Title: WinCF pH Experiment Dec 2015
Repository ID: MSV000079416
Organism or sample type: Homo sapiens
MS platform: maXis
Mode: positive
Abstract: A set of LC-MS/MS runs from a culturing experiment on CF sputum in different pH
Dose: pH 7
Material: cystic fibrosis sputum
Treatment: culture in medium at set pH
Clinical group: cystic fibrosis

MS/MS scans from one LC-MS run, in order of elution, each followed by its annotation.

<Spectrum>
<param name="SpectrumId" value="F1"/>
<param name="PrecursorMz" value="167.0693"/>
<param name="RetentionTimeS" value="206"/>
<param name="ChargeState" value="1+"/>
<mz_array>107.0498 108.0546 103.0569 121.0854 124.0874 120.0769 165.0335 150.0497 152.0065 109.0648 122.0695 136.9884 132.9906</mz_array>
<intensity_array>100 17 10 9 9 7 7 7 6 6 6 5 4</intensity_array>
<ion>"C7H7O+ (C2H4O2 lost)" "" "" "" "" "" "" "" "" "C7H9O+ (C2H2O2 lost)" "" "" ""</ion>
</Spectrum>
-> Likely formula C9H10O3 ([M+H]+, ion C9H11O3+). Estimated probability 0.94.
Chance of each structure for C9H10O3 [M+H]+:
3-(4-hydroxyphenyl)propionic acid, O=C(O)CCc1ccc(O)cc1: 0.43
other: 0.57

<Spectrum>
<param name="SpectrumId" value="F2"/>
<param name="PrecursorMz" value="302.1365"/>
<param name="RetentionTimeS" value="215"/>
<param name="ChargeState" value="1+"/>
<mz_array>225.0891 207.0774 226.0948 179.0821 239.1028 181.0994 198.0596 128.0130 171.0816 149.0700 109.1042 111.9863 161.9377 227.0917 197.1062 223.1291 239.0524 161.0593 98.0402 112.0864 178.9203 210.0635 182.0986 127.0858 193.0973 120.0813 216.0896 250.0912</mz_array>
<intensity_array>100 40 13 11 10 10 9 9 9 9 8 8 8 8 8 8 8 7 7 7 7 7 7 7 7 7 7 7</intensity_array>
<ion>"C15H13O2+ (C2H7NO2 lost)" "" "" "" "" "C14H13+ (C3H7NO4 lost)" "" "" "" "" "" "" "" "" "" "" "" "C10H9O2+ (C7H11NO2 lost)" "" "" "" "" "" "" "" "C8H10N+ (C9H10O4 lost)" "" ""</ion>
</Spectrum>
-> Ion formula C17H20NO4+; adduct and structure open. Estimated probability 0.97.

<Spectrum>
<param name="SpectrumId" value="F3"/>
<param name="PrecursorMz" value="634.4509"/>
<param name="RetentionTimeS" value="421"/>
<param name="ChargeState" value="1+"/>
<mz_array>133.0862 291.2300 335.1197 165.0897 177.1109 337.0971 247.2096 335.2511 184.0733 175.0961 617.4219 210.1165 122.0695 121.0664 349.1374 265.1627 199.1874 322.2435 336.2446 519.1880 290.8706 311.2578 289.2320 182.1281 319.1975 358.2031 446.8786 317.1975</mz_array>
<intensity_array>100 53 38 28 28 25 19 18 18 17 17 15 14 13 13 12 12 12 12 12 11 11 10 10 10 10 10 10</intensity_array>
<ion>"C6H13O3+" "C19H31O2+" "C13H21NO9+•" "C10H13O2+" "C8H17O4+" "" "" "" "C9H12O4+•" "C8H15O4+" "C33H61O10+ (NH3 lost)" "" "" "" "C14H23NO9+•" "C12H25O6+" "" "" "C24H32O+•" "" "" "C19H35O3+" "" "" "" "" "" ""</ion>
</Spectrum>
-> Ion formula C33H64NO10+; adduct and structure open. Estimated probability 0.96.

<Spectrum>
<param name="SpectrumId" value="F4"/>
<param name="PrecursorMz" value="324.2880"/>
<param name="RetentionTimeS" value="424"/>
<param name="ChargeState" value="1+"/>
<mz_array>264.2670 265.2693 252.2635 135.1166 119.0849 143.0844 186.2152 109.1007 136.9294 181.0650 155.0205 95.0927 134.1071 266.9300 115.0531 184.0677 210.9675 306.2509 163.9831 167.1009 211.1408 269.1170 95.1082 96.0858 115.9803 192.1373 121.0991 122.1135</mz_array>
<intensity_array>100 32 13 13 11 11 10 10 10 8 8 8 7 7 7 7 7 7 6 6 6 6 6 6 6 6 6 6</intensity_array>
<ion>"C18H34N+ (C2H4O2 lost)" "" "" "C10H15+ (C10H23NO2 lost)" "C9H11+" "C11H11+ (C9H27NO2 lost)" "" "C8H13+" "" "" "" "" "" "" "C9H7+" "" "" "" "" "" "" "" "" "" "" "" "" ""</ion>
</Spectrum>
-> Ion formula C20H38NO2+; adduct and structure open. Class: Sphingolipids. Estimated probability 0.97.

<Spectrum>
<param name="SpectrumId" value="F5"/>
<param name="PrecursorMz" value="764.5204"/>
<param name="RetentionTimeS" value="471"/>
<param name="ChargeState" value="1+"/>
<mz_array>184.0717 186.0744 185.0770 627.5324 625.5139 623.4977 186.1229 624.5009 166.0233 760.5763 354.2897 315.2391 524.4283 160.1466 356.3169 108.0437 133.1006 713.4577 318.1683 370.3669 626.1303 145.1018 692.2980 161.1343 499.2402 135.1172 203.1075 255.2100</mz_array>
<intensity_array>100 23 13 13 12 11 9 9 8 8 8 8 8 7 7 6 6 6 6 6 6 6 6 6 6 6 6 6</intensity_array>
<ion>"C5H15NO4P+" "" "" "C41H71O4+ (C2H4NO4P lost)" "C41H69O4+ (C2H6NO4P lost)" "" "" "" "" "" "" "" "C31H58NO5+" "" "C21H42NO3+" "C6H6NO+" "C10H13+" "" "" "C23H48NO2+" "" "C11H13+" "" "" "C25H40O8P+" "C10H15+" "" "C19H27+"</ion>
</Spectrum>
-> Best ion formula, uncertain: C43H75NO8P+. Class: Glycerophospholipids. Estimated probability 0.75.

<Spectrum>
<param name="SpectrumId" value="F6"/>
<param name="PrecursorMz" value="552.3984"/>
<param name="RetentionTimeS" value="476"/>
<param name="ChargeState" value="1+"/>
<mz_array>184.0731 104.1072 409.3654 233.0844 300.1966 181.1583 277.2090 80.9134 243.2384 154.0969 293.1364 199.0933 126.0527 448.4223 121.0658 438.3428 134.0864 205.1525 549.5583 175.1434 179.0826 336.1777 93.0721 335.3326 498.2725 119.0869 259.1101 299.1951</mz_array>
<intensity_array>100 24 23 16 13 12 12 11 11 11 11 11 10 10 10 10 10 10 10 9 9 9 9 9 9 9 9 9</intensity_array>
<ion>"C5H15NO4P+" "C5H14NO+" "C26H49O3+ (C2H10NO4P lost)" "" "C19H26NO2+" "C12H21O+" "" "" "" "" "" "" "" "" "" "" "" "" "" "" "C7H16O3P+" "" "" "" "" "" "" "C13H32O5P+"</ion>
</Spectrum>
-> Lipid: LPC 20:0 (C28H58NO7P, [M+H]+).

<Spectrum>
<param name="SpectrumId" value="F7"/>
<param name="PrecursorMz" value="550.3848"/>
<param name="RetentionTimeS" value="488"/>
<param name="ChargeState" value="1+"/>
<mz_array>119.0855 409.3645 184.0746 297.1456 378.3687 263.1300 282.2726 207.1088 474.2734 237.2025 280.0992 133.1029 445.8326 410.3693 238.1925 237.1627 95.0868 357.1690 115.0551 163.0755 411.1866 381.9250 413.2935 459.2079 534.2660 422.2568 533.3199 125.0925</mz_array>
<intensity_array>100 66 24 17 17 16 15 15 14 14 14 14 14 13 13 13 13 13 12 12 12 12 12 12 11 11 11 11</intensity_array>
<ion>"C9H11+" "C26H49O3+ (C2H8NO4P lost)" "C12H10NO+" "" "" "" "" "" "" "" "" "" "" "" "" "C18H21+" "" "" "" "C10H11O2+" "" "" "" "" "" "" "" ""</ion>
</Spectrum>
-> The ion is best explained as C28H57NO7P+.

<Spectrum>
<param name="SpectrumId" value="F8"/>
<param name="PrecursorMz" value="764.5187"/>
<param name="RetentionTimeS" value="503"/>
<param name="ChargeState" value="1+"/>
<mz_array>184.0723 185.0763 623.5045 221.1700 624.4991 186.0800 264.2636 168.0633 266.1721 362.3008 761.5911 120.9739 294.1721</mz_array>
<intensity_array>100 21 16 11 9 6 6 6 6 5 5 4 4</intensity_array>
<ion>"C5H15NO4P+" "" "C41H67O4+ (C2H8NO4P lost)" "" "C40H66NO4+ (C3H9O4P lost)" "" "" "" "" "" "" "" ""</ion>
</Spectrum>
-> Ion formula C43H75NO8P+; adduct and structure open. Class: Glycerophospholipids. Estimated probability 0.99.

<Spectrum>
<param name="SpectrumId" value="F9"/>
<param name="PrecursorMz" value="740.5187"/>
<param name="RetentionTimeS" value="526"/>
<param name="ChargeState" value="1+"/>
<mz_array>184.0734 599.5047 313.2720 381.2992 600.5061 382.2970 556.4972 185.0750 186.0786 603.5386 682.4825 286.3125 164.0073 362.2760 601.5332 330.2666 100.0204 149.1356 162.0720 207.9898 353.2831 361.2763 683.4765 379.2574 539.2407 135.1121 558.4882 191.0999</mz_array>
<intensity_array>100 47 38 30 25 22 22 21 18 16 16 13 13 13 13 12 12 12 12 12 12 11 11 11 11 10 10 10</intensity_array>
<ion>"C5H15NO4P+" "C39H67O4+ (C2H8NO4P lost)" "C19H37O3+" "C23H41O4+" "C35H71NO4P+ (C6H4O4 lost)" "" "" "" "" "" "C38H69NO7P+ (C3H6O lost)" "" "" "" "" "" "" "" "" "C9H5O4P+•" "C25H37O+" "C26H35N+•" "" "C19H40O5P+" "" "" "C36H64NO3+ (C5H11O5P lost)" ""</ion>
</Spectrum>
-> Ion formula C41H75NO8P+; adduct and structure open. Class: Glycerophospholipids. Estimated probability 0.98.

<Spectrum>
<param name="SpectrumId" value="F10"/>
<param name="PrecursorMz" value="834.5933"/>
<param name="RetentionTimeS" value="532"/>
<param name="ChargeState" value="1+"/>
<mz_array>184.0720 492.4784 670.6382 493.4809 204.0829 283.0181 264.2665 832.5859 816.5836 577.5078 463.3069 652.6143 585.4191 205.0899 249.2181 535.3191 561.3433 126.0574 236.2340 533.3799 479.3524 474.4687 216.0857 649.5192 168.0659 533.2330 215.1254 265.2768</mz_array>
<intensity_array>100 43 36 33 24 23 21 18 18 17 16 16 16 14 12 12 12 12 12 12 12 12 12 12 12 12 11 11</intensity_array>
<ion>"C5H15NO4P+" "C32H62NO2+" "" "" "" "" "C18H34N+" "" "C48H83NO7P+ (H2O lost)" "" "" "" "" "" "" "C30H48O6P+" "" "" "" "" "C32H47O3+" "" "C9H14NO5+" "" "C8H10NO3+" "" "" ""</ion>
</Spectrum>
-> [M+H]+ of PC 40:6, C48H84NO8P (rule-based lipid annotation).

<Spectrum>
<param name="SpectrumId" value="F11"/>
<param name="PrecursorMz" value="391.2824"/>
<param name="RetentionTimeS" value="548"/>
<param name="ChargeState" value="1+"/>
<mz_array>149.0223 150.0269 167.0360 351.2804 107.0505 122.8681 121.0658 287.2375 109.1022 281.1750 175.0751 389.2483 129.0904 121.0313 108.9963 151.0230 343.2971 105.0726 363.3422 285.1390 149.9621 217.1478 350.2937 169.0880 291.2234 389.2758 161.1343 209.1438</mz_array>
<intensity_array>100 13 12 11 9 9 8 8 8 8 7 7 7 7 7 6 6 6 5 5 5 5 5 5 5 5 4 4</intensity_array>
<ion>"C8H5O3+" "" "" "" "" "" "" "C20H31O+ (C4H8O3 lost)" "" "C16H25O4+ (C8H14 lost)" "C11H11O2+" "" "C7H13O2+" "" "" "" "" "" "" "" "" "" "" "" "" "" "" ""</ion>
</Spectrum>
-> Likely formula C24H38O4 ([M+H]+, ion C24H39O4+). Class: Benzene and substituted derivatives. Estimated probability 0.90.

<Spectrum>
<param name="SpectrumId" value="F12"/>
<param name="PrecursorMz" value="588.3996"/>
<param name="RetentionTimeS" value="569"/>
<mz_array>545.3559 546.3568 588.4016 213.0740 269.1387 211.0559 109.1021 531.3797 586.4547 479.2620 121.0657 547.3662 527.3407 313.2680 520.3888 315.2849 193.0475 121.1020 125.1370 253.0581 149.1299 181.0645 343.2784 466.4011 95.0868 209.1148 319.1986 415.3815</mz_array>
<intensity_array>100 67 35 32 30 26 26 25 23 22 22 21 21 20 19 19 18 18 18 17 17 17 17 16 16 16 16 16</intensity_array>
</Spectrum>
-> No annotation.

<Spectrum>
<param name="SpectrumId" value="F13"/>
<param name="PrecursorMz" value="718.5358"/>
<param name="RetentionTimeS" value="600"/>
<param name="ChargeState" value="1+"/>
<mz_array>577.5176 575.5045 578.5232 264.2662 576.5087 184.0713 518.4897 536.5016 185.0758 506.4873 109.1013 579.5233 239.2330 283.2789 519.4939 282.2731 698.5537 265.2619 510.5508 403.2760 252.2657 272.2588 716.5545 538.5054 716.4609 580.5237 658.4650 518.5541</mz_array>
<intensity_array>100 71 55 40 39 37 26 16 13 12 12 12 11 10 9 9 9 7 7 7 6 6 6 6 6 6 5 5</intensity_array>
<ion>"C37H69O4+ (C2H8NO4P lost)" "C37H67O4+ (C2H10NO4P lost)" "C33H73NO4P+ (C6H4O4 lost)" "C18H34N+" "C33H71NO4P+ (C6H6O4 lost)" "C5H15NO4P+" "C34H64NO2+" "C34H66NO3+ (C5H11O5P lost)" "" "" "C8H13+" "" "" "" "" "" "" "" "" "" "" "C16H34NO2+" "" "" "" "" "" ""</ion>
</Spectrum>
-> Ion formula C39H77NO8P+; adduct and structure open. Class: Glycerophospholipids. Estimated probability 0.98.
